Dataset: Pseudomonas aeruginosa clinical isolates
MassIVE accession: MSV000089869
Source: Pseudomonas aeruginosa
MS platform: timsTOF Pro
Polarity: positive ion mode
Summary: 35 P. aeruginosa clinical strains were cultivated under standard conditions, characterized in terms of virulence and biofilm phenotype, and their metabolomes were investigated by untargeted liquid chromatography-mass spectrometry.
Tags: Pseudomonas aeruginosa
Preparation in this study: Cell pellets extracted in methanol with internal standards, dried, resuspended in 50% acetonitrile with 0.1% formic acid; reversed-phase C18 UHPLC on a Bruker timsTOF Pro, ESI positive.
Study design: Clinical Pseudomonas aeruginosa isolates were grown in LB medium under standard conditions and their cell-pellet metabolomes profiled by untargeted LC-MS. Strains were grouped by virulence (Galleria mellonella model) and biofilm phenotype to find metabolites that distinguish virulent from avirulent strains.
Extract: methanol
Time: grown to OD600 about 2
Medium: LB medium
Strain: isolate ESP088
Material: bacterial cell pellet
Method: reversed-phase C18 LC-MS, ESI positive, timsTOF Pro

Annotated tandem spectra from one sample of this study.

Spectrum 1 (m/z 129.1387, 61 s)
mz[53.0380]=3.7
mz[55.0537]=6.9 [C4H7+]
mz[56.0485]=7.3
mz[58.0647]=15.2 [C3H8N+]
mz[68.0155]=6.2
mz[68.9822]=8.6
mz[70.0650]=4.5 [C4H8N+]
mz[70.9795]=9.4
mz[72.0805]=41.8 [C4H10N+]
mz[82.0649]=4.2
mz[84.0805]=92.7 [C5H10N+]
mz[85.0859]=5.0
mz[96.9901]=7.6
mz[98.9871]=7.3
mz[111.0116]=6.2
mz[112.1123]=100.0 [C7H14N+]
mz[113.1180]=5.3
mz[129.1380]=21.7 [precursor]
ID: The ion is C7H17N2+. Class: Organonitrogen compounds. Estimated probability 1.00.
Ranked candidates for C7H16N2 [M+H]+: 0.38 3-pyrrolidin-1-ylpropan-1-amine, NCCCN1CCCC1 | 0.62 other

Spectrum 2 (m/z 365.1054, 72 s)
mz[80.9461]=2.1
mz[84.0796]=2.2
mz[85.0883]=1.9
mz[103.1248]=1.9
mz[128.0309]=2.0
mz[164.0320]=9.7
mz[180.0031]=2.2
mz[185.0398]=1.9
mz[186.0741]=2.8
mz[191.0766]=5.2
mz[198.9728]=2.2 [C3H3O10+]
mz[203.0532]=32.8 [C6H12NaO6+]
mz[214.0072]=9.6
mz[216.9817]=2.1 [C3H5O11+]
mz[220.0692]=2.7
mz[247.0791]=2.6 [C8H16NaO7+]
mz[271.9652]=8.0
mz[365.1053]=100.0 [precursor]
ID: The ion is C12H22NaO11+. Class: Organooxygen compounds. Estimated probability 0.99.

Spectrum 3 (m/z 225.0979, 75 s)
mz[81.0444]=26.3 [C4H5N2+]
mz[82.0519]=55.9
mz[83.0599]=25.6 [C4H7N2+]
mz[84.0802]=16.3 [C5H10N+]
mz[93.0442]=20.3 [C5H5N2+]
mz[99.0548]=15.6 [C4H7N2O+]
mz[110.0713]=100.0 [C5H8N3+]
mz[122.0710]=25.1 [C6H8N3+]
mz[134.0704]=13.6 [C7H8N3+]
mz[152.0824]=26.7 [C7H10N3O+]
mz[166.0605]=25.4 [C7H8N3O2+]
mz[167.0934]=30.2 [C7H11N4O+]
mz[179.0926]=56.2 [C8H11N4O+]
mz[180.0773]=10.7 [C8H10N3O2+]
mz[195.0894]=36.2
mz[197.1039]=25.9 [C8H13N4O2+]
mz[207.0869]=37.3 [C9H11N4O2+]
mz[225.0975]=58.6 [precursor]
ID: Likely formula C9H12N4O3 ([M+H]+, ion C9H13N4O3+). Class: Carboxylic acids and derivatives. Estimated probability 0.90.
Ranked candidates for C9H12N4O3 [M+H]+: 0.13 O=C1NC(Cc2cnc[nH]2)C(=O)NC1CO (in silico) | 0.87 other

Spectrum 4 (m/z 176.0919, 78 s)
mz[56.0494]=10.0
mz[57.0702]=1.9
mz[68.0485]=2.4
mz[70.0647]=28.6
mz[71.0677]=3.8
mz[84.0443]=23.2 [C4H6NO+]
mz[84.0811]=6.6 [C5H10N+]
mz[85.0284]=5.2 [C4H5O2+]
mz[88.0754]=2.0
mz[112.0760]=100.0 [C6H10NO+]
mz[113.0726]=4.8
mz[113.0787]=4.9
mz[116.0732]=3.2
mz[130.0864]=39.4 [C6H12NO2+]
mz[131.0345]=1.6 [C5H7O4+]
mz[131.0901]=2.8
mz[158.0819]=7.7 [C7H12NO3+]
mz[176.0933]=5.3 [precursor]
ID: C7H13NO4, [M+H]+: CCNC(CCC(=O)O)C(=O)O or an isomer (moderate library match).

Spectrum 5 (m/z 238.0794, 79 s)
mz[55.0173]=25.1 [C3H3O+]
mz[56.0498]=23.7 [C3H6N+]
mz[72.0798]=35.2
mz[82.0521]=36.6
mz[84.0799]=100.0 [C5H10N+]
mz[86.9883]=17.1
mz[88.0386]=20.9 [C3H6NO2+]
mz[95.0627]=23.3
mz[110.0723]=30.7
mz[118.0864]=49.5 [C5H12NO2+]
mz[119.0877]=24.7
mz[121.0754]=17.8 [C7H9N2+]
mz[145.0974]=17.1 [C6H13N2O2+]
mz[148.0491]=17.1 [C5H7N3NaO+]
mz[148.9905]=49.5
mz[193.1096]=18.8
mz[195.0876]=45.3
mz[238.0815]=29.6 [precursor]
ID: The ion is C8H13N3NaO4+. This ion alone may not settle the call. Estimated probability 0.97.

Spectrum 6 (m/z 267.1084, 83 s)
mz[56.0494]=7.2 [C3H6N+]
mz[81.0439]=2.7
mz[83.0603]=14.9 [C4H7N2+]
mz[84.0441]=40.4 [C4H6NO+]
mz[85.0481]=2.7
mz[93.0449]=6.5 [C5H5N2+]
mz[95.0609]=5.8 [C5H7N2+]
mz[110.0715]=100.0 [C5H8N3+]
mz[111.0760]=3.3
mz[156.0768]=56.5 [C6H10N3O2+]
mz[157.0813]=3.7
mz[166.0615]=11.8 [C7H8N3O2+]
mz[176.0823]=15.1 [C9H10N3O+]
mz[177.0853]=3.7
mz[221.1032]=34.2 [C10H13N4O2+]
mz[222.1069]=4.2
mz[249.1000]=11.3
mz[267.1088]=5.3 [precursor]
ID: The ion is C11H15N4O4+. Class: Carboxylic acids and derivatives. Estimated probability 1.00.

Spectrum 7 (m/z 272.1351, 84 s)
mz[60.0545]=10.5
mz[69.0689]=4.7
mz[70.0650]=18.6 [C4H8N+]
mz[71.0486]=13.4 [C4H7O+]
mz[80.0494]=7.4 [C5H6N+]
mz[81.0444]=4.5 [C4H5N2+]
mz[82.0651]=9.3 [C5H8N+]
mz[97.0764]=13.7 [C5H9N2+]
mz[98.0597]=15.7 [C5H8NO+]
mz[112.0882]=5.5
mz[125.0716]=19.7 [C6H9N2O+]
mz[153.0664]=27.7 [C7H9N2O2+]
mz[167.0791]=5.1
mz[195.0766]=100.0 [C9H11N2O3+]
mz[213.0867]=91.7 [C9H13N2O4+]
mz[214.0912]=7.0
mz[255.1079]=8.7 [C10H15N4O4+]
mz[272.1357]=37.5 [precursor]
ID: Likely formula C10H17N5O4 ([M+H]+, ion C10H18N5O4+). Class: Carboxylic acids and derivatives. Estimated probability 0.94.
Ranked candidates for C10H17N5O4 [M+H]+: 0.39 cyclo(L-arginyl-aspartyl), N=C(N)NCCCC1NC(=O)C(CC(=O)O)NC1=O | 0.61 other

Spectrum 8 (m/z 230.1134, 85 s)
mz[56.0488]=54.8 [C3H6N+]
mz[70.0648]=47.3 [C4H8N+]
mz[74.0598]=98.8 [C3H8NO+]
mz[84.0441]=100.0 [C4H6NO+]
mz[84.0797]=31.4
mz[85.0385]=17.5
mz[99.0548]=16.6 [C4H7N2O+]
mz[127.0862]=13.1 [C6H11N2O+]
mz[129.1012]=11.9
mz[130.0862]=12.0 [C6H12NO2+]
mz[139.0879]=15.1
mz[140.0703]=57.9 [C7H10NO2+]
mz[141.0668]=23.4 [C6H9N2O2+]
mz[167.0820]=31.4 [C8H11N2O2+]
mz[169.0602]=31.5 [C7H9N2O3+]
mz[185.0923]=25.7 [C8H13N2O3+]
mz[195.0762]=11.7 [C9H11N2O3+]
mz[213.0869]=38.7 [C9H13N2O4+]
ID: The ion is C9H16N3O4+. Estimated probability 0.96.

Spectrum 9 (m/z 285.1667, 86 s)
mz[56.0495]=6.4 [C3H6N+]
mz[70.0646]=25.5 [C4H8N+]
mz[84.0441]=48.5 [C4H6NO+]
mz[84.0805]=6.9 [C5H10N+]
mz[98.0599]=16.4 [C5H8NO+]
mz[115.0872]=6.0 [C5H11N2O+]
mz[137.0706]=9.5 [C7H9N2O+]
mz[138.0907]=10.1 [C8H12NO+]
mz[139.0515]=10.7
mz[180.1134]=7.8 [C9H14N3O+]
mz[181.0979]=51.1 [C9H13N2O2+]
mz[208.1090]=9.3 [C10H14N3O2+]
mz[209.0922]=100.0
mz[210.0935]=11.3
mz[226.1186]=29.9 [C10H16N3O3+]
mz[251.1142]=26.3
mz[268.1411]=10.2 [C11H18N5O3+]
mz[285.1680]=29.5 [precursor]
ID: Likely formula C11H20N6O3 ([M+H]+, ion C11H21N6O3+). Class: Carboxylic acids and derivatives. Estimated probability 0.84.
Ranked candidates for C11H20N6O3 [M+H]+: 0.14 N=C(N)NCCCC1NC(=O)C(CCC(N)=O)NC1=O (in silico) | 0.86 other

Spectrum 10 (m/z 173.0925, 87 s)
mz[51.0571]=2.5
mz[56.0487]=8.0 [C3H6N+]
mz[58.0632]=3.0
mz[69.0703]=5.1 [C5H9+]
mz[70.0647]=100.0 [C4H8N+]
mz[71.0683]=5.0
mz[84.0450]=9.0 [C4H6NO+]
mz[84.0803]=58.6 [C5H10N+]
mz[85.0841]=8.0
mz[86.0963]=4.3 [C5H12N+]
mz[116.0708]=98.6 [C5H10NO2+]
mz[117.0735]=5.9
mz[126.0921]=3.5
mz[127.0859]=8.7 [C6H11N2O+]
mz[129.1017]=8.4 [C6H13N2O+]
mz[130.0883]=3.7
mz[144.0703]=2.5
mz[146.1279]=4.5
ID: The ion is C7H13N2O3+. Class: Carboxylic acids and derivatives. Estimated probability 1.00.

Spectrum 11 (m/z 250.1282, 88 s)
mz[55.0542]=25.6 [C4H7+]
mz[56.0483]=18.0
mz[70.0646]=17.9 [C4H8N+]
mz[84.0435]=34.4 [C4H6NO+]
mz[84.0807]=31.7 [C5H10N+]
mz[97.0282]=18.0 [C5H5O2+]
mz[101.0596]=24.5 [C5H9O2+]
mz[112.0768]=14.6
mz[118.0858]=10.4 [C5H12NO2+]
mz[130.0483]=10.8
mz[130.0853]=13.3
mz[136.0766]=13.7 [C8H10NO+]
mz[142.0867]=10.3 [C7H12NO2+]
mz[178.0861]=24.1 [C10H12NO2+]
mz[196.0967]=42.7 [C10H14NO3+]
mz[197.1019]=11.6
mz[214.1074]=33.7 [C10H16NO4+]
mz[232.1180]=100.0 [C10H18NO5+]
ID: Likely formula C10H19NO6 ([M+H]+, ion C10H20NO6+). Estimated probability 0.92.
Ranked candidates for C10H19NO6 [M+H]+: 0.27 O=C(O)CCCCNCC1(O)OCC(O)C1O | 0.12 O=C(O)CCCCNCC(=O)C(O)C(O)CO (in silico) | 0.61 other

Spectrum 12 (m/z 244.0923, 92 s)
mz[56.0492]=16.6 [C3H6N+]
mz[70.0647]=23.5 [C4H8N+]
mz[72.0805]=18.8 [C4H10N+]
mz[74.0226]=4.5
mz[84.0440]=100.0 [C4H6NO+]
mz[84.0804]=47.4 [C5H10N+]
mz[85.0474]=8.0
mz[97.0406]=9.9 [C4H5N2O+]
mz[98.0239]=5.2 [C4H4NO2+]
mz[110.0713]=11.4 [C5H8N3+]
mz[112.0509]=18.5 [C4H6N3O+]
mz[116.0707]=5.8 [C5H10NO2+]
mz[118.0862]=8.7 [C5H12NO2+]
mz[125.0361]=5.1
mz[136.0385]=4.8 [C7H6NO2+]
mz[139.0506]=62.3 [C6H7N2O2+]
mz[167.0447]=4.7 [C7H7N2O3+]
mz[181.0609]=6.6 [C8H9N2O3+]
ID: The ion is C9H14N3O5+. Estimated probability 0.96.

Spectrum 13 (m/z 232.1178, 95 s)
mz[56.0485]=25.7
mz[57.0563]=10.1
mz[70.0647]=27.1 [C4H8N+]
mz[72.0802]=100.0 [C4H10N+]
mz[74.0602]=35.7 [C3H8NO+]
mz[84.0443]=33.2 [C4H6NO+]
mz[84.0798]=54.6
mz[88.0388]=20.2 [C3H6NO2+]
mz[104.0525]=16.9
mz[112.0775]=14.0
mz[116.0719]=19.7
mz[129.1021]=18.1
mz[140.0700]=21.2 [C7H10NO2+]
mz[150.0587]=16.4
mz[152.1075]=11.2 [C9H14NO+]
mz[167.0801]=18.9
mz[168.1024]=19.6 [C9H14NO2+]
mz[186.1128]=22.6 [C9H16NO3+]
ID: The ion is C10H18NO5+. Class: Carboxylic acids and derivatives. Estimated probability 0.93.

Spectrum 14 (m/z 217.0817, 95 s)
mz[56.0494]=14.8 [C3H6N+]
mz[60.0439]=20.7 [C2H6NO+]
mz[60.0558]=4.2
mz[70.0650]=11.5 [C4H8N+]
mz[72.0803]=7.6 [C4H10N+]
mz[82.0660]=4.2 [C5H8N+]
mz[84.0438]=100.0 [C4H6NO+]
mz[84.0802]=52.6 [C5H10N+]
mz[85.0474]=5.1
mz[88.0379]=6.5
mz[106.0504]=70.2 [C3H8NO3+]
mz[114.1045]=3.7
mz[116.0355]=5.4
mz[116.0705]=4.6 [C5H10NO2+]
mz[126.0553]=14.9 [C6H8NO2+]
mz[129.1021]=8.1 [C6H13N2O+]
mz[130.0856]=5.5 [C6H12NO2+]
mz[154.0522]=3.3
ID: Likely formula C8H12N2O5 ([M+H]+, ion C8H13N2O5+). Class: Carboxylic acids and derivatives. Estimated probability 0.86.
Ranked candidates: 0.43 O=C1CCC(C(=O)NC(CO)C(=O)O)N1 as [M+H]+ | 0.07 H-glu-ser-oh, NC(CCC(=O)O)C(=O)NC(CO)C(=O)O as [M+H-H2O]+ | 0.50 other

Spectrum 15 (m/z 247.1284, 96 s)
mz[55.0539]=17.5 [C4H7+]
mz[56.0486]=3.5
mz[57.0565]=2.7
mz[70.0649]=4.1
mz[72.0804]=100.0 [C4H10N+ valine immonium]
mz[73.0836]=3.7
mz[83.0598]=1.5
mz[84.0445]=6.5 [C4H6NO+]
mz[84.0801]=9.3
mz[86.0952]=2.0
mz[93.0437]=1.2
mz[102.0551]=6.0 [C4H8NO2+]
mz[110.0720]=6.7
mz[129.1008]=1.3
mz[130.0496]=6.3 [C5H8NO3+]
mz[130.0880]=1.4
mz[147.1137]=1.2
mz[148.0604]=13.3 [C5H10NO4+ from *NC(CCC(=O)O)C(=O)O]
ID: [M+H]+, C10H18N2O5, CC(C)C(N)C(=O)NC(CCC(=O)O)C(=O)O, Val-Glu [level 2] Isomers are not excluded. (Organic acids and derivatives > Carboxylic acids and derivatives)

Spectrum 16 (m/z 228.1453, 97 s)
mz[56.0488]=4.2 [C3H6N+]
mz[61.0104]=6.0
mz[70.0648]=10.0 [C4H8N+]
mz[84.0441]=3.3
mz[95.0234]=7.4 [C4H3N2O+]
mz[98.0604]=17.7 [C5H8NO+]
mz[99.0560]=10.2 [C4H7N2O+]
mz[102.0557]=4.0
mz[104.0532]=7.2
mz[110.0702]=6.6
mz[112.0514]=35.0 [C4H6N3O+]
mz[133.0314]=10.6
mz[141.1023]=36.6 [C7H13N2O+]
mz[142.1048]=5.1
mz[150.0584]=14.2
mz[169.0974]=100.0 [C8H13N2O2+]
mz[170.1004]=3.7
mz[228.1461]=19.4 [precursor]
ID: Likely formula C9H17N5O2 ([M+H]+, ion C9H18N5O2+). Class: Carboxylic acids and derivatives. Estimated probability 0.98.

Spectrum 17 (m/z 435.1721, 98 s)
mz[56.0490]=8.8 [C3H6N+]
mz[60.0441]=42.9 [C2H6NO+]
mz[84.0442]=100.0 [C4H6NO+]
mz[86.0593]=8.3 [C4H8NO+]
mz[101.0711]=9.7 [C4H9N2O+]
mz[102.0554]=48.4 [C4H8NO2+]
mz[118.0863]=8.4 [C5H12NO2+]
mz[130.0500]=14.9 [C5H8NO3+]
mz[131.0818]=72.1 [C5H11N2O2+]
mz[146.0926]=15.2 [C5H12N3O2+]
mz[148.0609]=22.2 [C5H10NO4+]
mz[159.0769]=73.3 [C6H11N2O3+]
mz[171.0769]=8.8 [C7H11N2O3+]
mz[173.0919]=7.5 [C7H13N2O3+]
mz[201.0869]=15.6 [C8H13N2O4+]
mz[241.0815]=25.5 [C10H13N2O5+]
mz[259.0923]=50.7 [C10H15N2O6+]
mz[277.1038]=6.8 [C10H17N2O7+]
ID: Likely formula C16H26N4O10 ([M+H]+, ion C16H27N4O10+). Class: Polypeptides. Estimated probability 0.98.
Ranked candidates for C16H26N4O10 [M+H]+: 0.13 CC(NC(=O)C(N)CO)C(=O)NC(CCC(=O)O)C(=O)NC(CCC(=O)O)C(=O)O (in silico) | 0.87 other

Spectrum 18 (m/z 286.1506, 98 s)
mz[56.0492]=9.5 [C3H6N+]
mz[60.0548]=10.4
mz[70.0645]=63.3 [C4H8N+]
mz[71.0486]=11.5 [C4H7O+]
mz[84.0441]=100.0 [C4H6NO+]
mz[84.0807]=9.7 [C5H10N+]
mz[98.0597]=11.2 [C5H8NO+]
mz[115.0867]=9.5 [C5H11N2O+]
mz[116.0709]=44.3 [C5H10NO2+]
mz[154.0618]=13.9 [C6H8N3O2+]
mz[158.0923]=10.2 [C6H12N3O2+]
mz[175.1189]=25.2 [C6H15N4O2+]
mz[181.0977]=29.5 [C9H13N2O2+]
mz[209.0922]=44.6 [C10H13N2O3+]
mz[227.1026]=86.5 [C10H15N2O4+]
mz[228.1070]=9.7
mz[269.1249]=14.9 [C11H17N4O4+]
mz[286.1512]=58.3 [precursor]
ID: Likely formula C11H19N5O4 ([M+H]+, ion C11H20N5O4+). Class: Carboxylic acids and derivatives. Estimated probability 0.89.
Ranked candidates for C11H19N5O4 [M+H]+: 0.16 NC(N)=NCCCC(NC(=O)C1CCC(=O)N1)C(=O)O | 0.84 other

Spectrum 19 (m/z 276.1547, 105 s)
mz[56.0489]=15.2 [C3H6N+]
mz[70.0645]=26.0 [C4H8N+]
mz[72.0808]=14.0 [C4H10N+]
mz[74.0595]=11.7 [C3H8NO+]
mz[84.0450]=29.9 [C4H6NO+]
mz[84.0801]=100.0 [C5H10N+]
mz[101.1087]=8.2
mz[102.0546]=17.3 [C4H8NO2+]
mz[112.0875]=17.7 [C5H10N3+]
mz[116.0719]=13.6
mz[129.1022]=40.4 [C6H13N2O+]
mz[130.0492]=16.9 [C5H8NO3+]
mz[130.0864]=16.4 [C6H12NO2+]
mz[147.1120]=17.6 [C6H15N2O2+]
mz[175.1188]=19.3
mz[197.0924]=8.8 [C9H13N2O3+]
mz[216.0869]=11.7 [C9H14NO5+]
mz[258.1449]=8.1 [C11H20N3O4+]
ID: Likely formula C11H21N3O5 ([M+H]+, ion C11H22N3O5+). Class: Carboxylic acids and derivatives. Estimated probability 0.94.
Ranked candidates for C11H21N3O5 [M+H]+: 0.44 H-Glu-Lys-OH, NCCCCC(NC(=O)C(N)CCC(=O)O)C(=O)O | 0.20 gamma-Glutamyllysine, NCCCCC(NC(=O)CCC(N)C(=O)O)C(=O)O | 0.11 lysylglutamic acid, NCCCCC(N)C(=O)NC(CCC(=O)O)C(=O)O | 0.25 other

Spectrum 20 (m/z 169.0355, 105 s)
mz[53.0118]=3.8
mz[53.9980]=3.2
mz[55.0288]=5.1 [C2H3N2+]
mz[69.0087]=15.6 [C2HN2O+]
mz[70.0399]=29.1
mz[78.9664]=3.4
mz[80.0498]=3.5
mz[95.0609]=3.5
mz[96.0183]=12.9
mz[98.0355]=21.7 [C3H4N3O+]
mz[120.0155]=2.7
mz[124.0149]=10.7 [C4H2N3O2+]
mz[126.0305]=37.3 [C4H4N3O2+]
mz[141.0410]=89.4 [C4H5N4O2+]
mz[142.0468]=6.2
mz[151.0250]=5.7 [C5H3N4O2+]
mz[152.0093]=67.7
mz[169.0360]=100.0 [precursor]
ID: Likely formula C5H4N4O3 ([M+H]+, ion C5H5N4O3+). Estimated probability 1.00.
Ranked candidates for C5H4N4O3 [M+H]+: 0.31 Uric acid, O=c1[nH]c(=O)c2[nH]c(O)nc2[nH]1 | 0.06 2,4-dihydro-1H-pyrazolo[4,3-d]pyrimidine-3,5,7-trione, O=c1[nH]c(=O)c2[nH][nH]c(=O)c2[nH]1 | 0.63 other

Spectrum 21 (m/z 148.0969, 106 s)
mz[56.0493]=100.0 [C3H6N+]
mz[58.0647]=62.5 [C3H8N+]
mz[59.0487]=22.8 [C3H7O+]
mz[70.0646]=4.4 [C4H8N+]
mz[72.0813]=3.5
mz[74.0231]=82.0 [C2H4NO2+]
mz[74.0600]=24.5 [C3H8NO+]
mz[84.0434]=35.6
mz[84.0806]=16.6 [C5H10N+]
mz[84.9572]=3.4
mz[85.0270]=6.6
mz[85.0465]=4.7
mz[102.0550]=57.2 [C4H8NO2+]
mz[102.0911]=40.8 [C5H12NO+]
mz[103.0567]=6.9
mz[112.0736]=3.2
mz[121.0775]=6.4
mz[148.0958]=6.6 [precursor]
ID: The ion is C6H14NO3+. Class: Carboxylic acids and derivatives. Estimated probability 1.00.

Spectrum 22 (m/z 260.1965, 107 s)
mz[55.0172]=1.2
mz[55.0533]=2.0
mz[56.0487]=10.0 [C3H6N+]
mz[67.0539]=2.6 [C5H7+]
mz[69.0693]=2.1
mz[70.0646]=2.9
mz[72.0805]=1.6
mz[84.0437]=9.6
mz[84.0802]=100.0 [C5H10N+]
mz[85.0471]=3.0
mz[85.0839]=4.0
mz[86.0965]=3.8 [C5H12N+]
mz[101.1074]=4.3 [C5H13N2+]
mz[110.0708]=1.5
mz[129.1022]=10.5 [C6H13N2O+]
mz[130.0873]=1.9 [C6H12NO2+]
mz[147.1137]=4.7 [C6H15N2O2+]
mz[243.1702]=2.3 [C12H23N2O3+]
ID: Level 2: H-Lys-Leu-OH | C12H25N3O3 | [M+H]+ | CC(C)CC(NC(=O)C(N)CCCCN)C(=O)O Could also be Lysyl-Isoleucine (CCC(C)C(NC(=O)C(N)CCCCN)C(=O)O). Belongs to Organic acids and derivatives / Carboxylic acids and derivatives.

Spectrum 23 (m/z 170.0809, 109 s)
mz[53.0131]=5.2
mz[65.0380]=5.2 [C5H5+]
mz[70.0391]=4.7
mz[77.0380]=11.3 [C6H5+]
mz[80.0486]=14.4 [C5H6N+]
mz[81.0568]=7.7
mz[98.0368]=4.8
mz[105.0463]=6.1
mz[110.0724]=9.7
mz[123.0680]=6.4
mz[124.0768]=16.4
mz[126.0304]=10.4 [C6H6O3+•]
mz[134.0599]=100.0 [C8H8NO+]
mz[141.0412]=21.4 [C6H7NO3+•]
mz[152.0084]=15.7
mz[152.0708]=75.9 [C8H10NO2+]
mz[153.0740]=9.6
mz[170.0832]=7.7 [precursor]
ID: Likely formula C8H11NO3 ([M+H]+, ion C8H12NO3+). Estimated probability 0.98.
Ranked candidates for C8H11NO3 [M+H]+: 0.49 pyridoxine, Cc1ncc(CO)c(CO)c1O | 0.08 5,6-bis(hydroxymethyl)-2-methylpyridin-3-ol, Cc1nc(CO)c(CO)cc1O | 0.04 2,5-bis(hydroxymethyl)-4-methylpyridin-3-ol, Cc1c(CO)cnc(CO)c1O | 0.04 3,5-bis(hydroxymethyl)-6-methyl-1H-pyridin-2-one, Cc1[nH]c(=O)c(CO)cc1CO | 0.04 [4,5-bis(hydroxymethyl)-3-pyridinyl]methanol, OCc1cncc(CO)c1CO | 0.31 other

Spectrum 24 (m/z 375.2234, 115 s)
mz[69.0689]=12.2 [C5H9+]
mz[70.0284]=7.7 [C3H4NO+]
mz[70.0646]=19.7 [C4H8N+]
mz[72.0807]=7.8 [C4H10N+]
mz[84.0446]=13.7 [C4H6NO+]
mz[84.0804]=58.4 [C5H10N+]
mz[86.0962]=100.0 [C5H12N+]
mz[88.0386]=7.1 [C3H6NO2+]
mz[96.0842]=8.3
mz[98.0244]=6.5 [C4H4NO2+]
mz[129.1019]=22.9 [C6H13N2O+]
mz[130.0860]=24.2 [C6H12NO2+]
mz[132.1012]=26.2 [C6H14NO2+]
mz[147.1135]=51.3 [C6H15N2O2+]
mz[201.1229]=42.4 [C9H17N2O3+]
mz[227.0646]=7.3
mz[260.1960]=20.3 [C12H26N3O3+]
mz[375.2228]=9.3 [precursor]
ID: Likely formula C16H30N4O6 ([M+H]+, ion C16H31N4O6+). Class: Polypeptides. Estimated probability 0.96.
Ranked candidates for C16H30N4O6 [M+H]+: 0.43 aspartylisoleucyllysine, CCC(C)C(NC(=O)C(N)CC(=O)O)C(=O)NC(CCCCN)C(=O)O | 0.57 other

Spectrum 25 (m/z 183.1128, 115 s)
mz[65.0382]=22.5 [C5H5+]
mz[70.0641]=15.1
mz[77.0372]=40.0
mz[91.0544]=82.4 [C7H7+]
mz[92.0575]=10.8
mz[93.0694]=7.8 [C7H9+]
mz[95.0498]=25.3 [C6H7O+]
mz[105.0450]=18.2 [C6H5N2+]
mz[107.0488]=16.4 [C7H7O+]
mz[119.0498]=58.8 [C8H7O+]
mz[120.0540]=8.9
mz[123.0443]=72.4 [C7H7O2+]
mz[124.0473]=14.1
mz[136.0762]=100.0 [C8H10NO+]
mz[137.0780]=20.6
mz[138.0920]=13.3 [C8H12NO+]
mz[147.0442]=16.6
mz[165.0556]=12.7
ID: The ion is C9H15N2O2+. Estimated probability 0.96.

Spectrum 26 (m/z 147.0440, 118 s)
mz[53.0007]=5.2
mz[63.0217]=4.6
mz[65.0376]=47.1
mz[66.0341]=3.1
mz[75.0224]=5.6
mz[79.0152]=3.6
mz[84.0424]=5.1
mz[84.0831]=7.4
mz[89.0375]=8.5
mz[91.0548]=82.4 [C7H7+]
mz[92.0557]=12.7
mz[95.0501]=4.2
mz[101.0405]=7.8
mz[103.0541]=10.2 [C8H7+]
mz[105.0568]=4.1
mz[119.0494]=100.0 [C8H7O+]
mz[120.0522]=15.8
mz[147.0448]=25.8 [precursor]
ID: The ion is C9H7O2+. May be an in-source fragment. Estimated probability 1.00.

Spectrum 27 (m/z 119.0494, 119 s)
mz[56.0494]=3.3
mz[58.0651]=5.4
mz[63.0222]=6.5 [C5H3+]
mz[65.0385]=35.4 [C5H5+]
mz[66.0406]=4.1
mz[72.0794]=1.6
mz[74.0144]=1.8
mz[75.0211]=2.6
mz[77.0798]=3.3
mz[79.0190]=2.9
mz[91.0543]=100.0 [C7H7+]
mz[92.0583]=5.9
mz[93.0228]=1.2
mz[105.0438]=2.7
mz[119.0502]=28.5 [precursor]
ID: The ion is C8H7O+. Estimated probability 1.00.
Ranked candidates: 0.30 Phenylacetic acid, O=C(O)Cc1ccccc1 as [M+H-H2O]+ | 0.09 Benzofuran, c1ccc2occc2c1 as [M+H]+ | 0.61 other

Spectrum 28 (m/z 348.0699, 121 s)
mz[69.0333]=2.5 [C4H5O+]
mz[80.9737]=2.2
mz[85.0285]=5.2 [C4H5O2+]
mz[91.0541]=4.3
mz[95.0490]=3.0
mz[97.0297]=3.5
mz[98.9847]=10.8
mz[119.0357]=8.6 [C5H3N4+]
mz[119.0487]=4.2
mz[123.0444]=4.6
mz[132.1012]=3.0
mz[136.0620]=100.0 [C5H6N5+]
mz[137.0648]=3.5
mz[155.0831]=3.0
mz[164.9955]=3.1
mz[165.0549]=9.3
mz[182.0811]=10.2
mz[201.0876]=2.9
ID: Tentative: 3'-AMP (C10H14N5O7P, [M+H]+), Nc1ncnc2c1ncn2C1OC(CO)C(OP(=O)(O)O)C1O, or a close isomer. Belongs to Nucleosides, nucleotides, and analogues / Ribonucleoside 3'-phosphates.

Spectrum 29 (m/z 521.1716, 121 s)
mz[70.0293]=5.9 [C3H4NO+]
mz[72.0809]=8.4 [C4H10N+]
mz[74.0237]=4.9 [C2H4NO2+]
mz[84.0441]=100.0 [C4H6NO+]
mz[85.0294]=7.6 [C4H5O2+]
mz[86.0959]=6.8 [C5H12N+]
mz[102.0553]=37.1 [C4H8NO2+]
mz[130.0507]=16.7 [C5H8NO3+]
mz[148.0594]=6.4
mz[149.0204]=5.3
mz[172.0615]=8.1 [C7H10NO4+]
mz[217.0818]=32.2 [C8H13N2O5+]
mz[241.0808]=28.2
mz[245.0767]=37.0 [C9H13N2O6+]
mz[259.0930]=19.2 [C10H15N2O6+]
mz[260.0952]=13.2
mz[277.1015]=9.3
mz[374.1227]=8.9
ID: Likely formula C19H28N4O13 ([M+H]+, ion C19H29N4O13+). Class: Polypeptides. Estimated probability 0.97.
Ranked candidates for C19H28N4O13 [M+H]+: 0.07 NC(CC(=O)O)C(=O)NC(CCC(=O)O)C(=O)NC(CCC(=O)O)C(=O)NC(CCC(=O)O)C(=O)O (in silico) | 0.03 NC(CC(=O)NC(CCC(=O)O)C(=O)NC(CCC(=O)O)C(=O)NC(CCC(=O)O)C(=O)O)C(=O)O (in silico) | 0.90 other
